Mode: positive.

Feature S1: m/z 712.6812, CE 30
86.939 11
88.112 12 C5H14N+
121.101 13 C9H13+
292.300 27 C20H38N+
293.284 12 C20H37O+
310.311 49
328.319 21
495.085 11
676.655 28
694.671 100 C44H88NO4+ loss of H2O
-> Likely formula C44H89NO5 ([M+H]+, ion C44H90NO5+). Likely class: Sphingolipids. Retention time: 1162 s.

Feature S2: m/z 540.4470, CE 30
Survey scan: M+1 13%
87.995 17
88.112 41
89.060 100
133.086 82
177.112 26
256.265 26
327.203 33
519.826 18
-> Composition C28H62NO8+; not identified further. Likely class: Organooxygen compounds. Retention time: 1162 s.

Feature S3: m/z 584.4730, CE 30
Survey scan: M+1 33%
88.112 21
89.059 84 C4H9O2+
133.086 100 C6H13O3+
177.111 19 C8H17O4+
196.839 17
255.138 19
-> Composition C30H66NO9+; not identified further. Likely class: Organooxygen compounds. Retention time: 1163 s.

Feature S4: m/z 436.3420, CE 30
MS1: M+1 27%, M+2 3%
57.070 10 C4H9+
59.060 5
71.085 16 C5H11+
74.096 6
88.112 5
97.064 3
113.132 3
149.023 100 C8H5O3+
167.034 24 C8H7O4+
-> Likely formula C26H42O4 ([M+NH4]+, ion C26H46NO4+). Likely class: Benzene and substituted derivatives. Retention time: 1163 s.

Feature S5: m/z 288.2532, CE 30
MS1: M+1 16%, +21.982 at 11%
88.075 42 C4H10NO+
106.086 100 C4H12NO2+ loss of C12H22O
139.131 9
141.919 10
227.202 18
288.253 22 C16H34NO3+ precursor
-> Lauryl diethanolamide, CCCCCCCCCCCC(=O)N(CCO)CCO or a close isomer (C16H33NO3, [M+H]+). Likely class: Fatty Acyls. Retention time: 1164 s.
Candidates for C16H33NO3 [M+H]+, with the chance of each: 0.16 Lauryl diethanolamide, CCCCCCCCCCCC(=O)N(CCO)CCO; 0.84 something else

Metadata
Source: Caenorhabditis elegans
MS platform: Thermo Orbitrap ID-X Tribrid
This injection: medium: NGM plates with OP50, 51 mM NaCl; method: positive mode lipidomics, C18; material: whole worms (day 1 adults); time: day 1 adult; genotype: osm-8(dr170) ptr-23(dr180) double mutant; chromatography: Reversed phase; Thermo Accucore Vanquish C18+ UHPLC (100 x 2.1mm, 1.5um)
Project: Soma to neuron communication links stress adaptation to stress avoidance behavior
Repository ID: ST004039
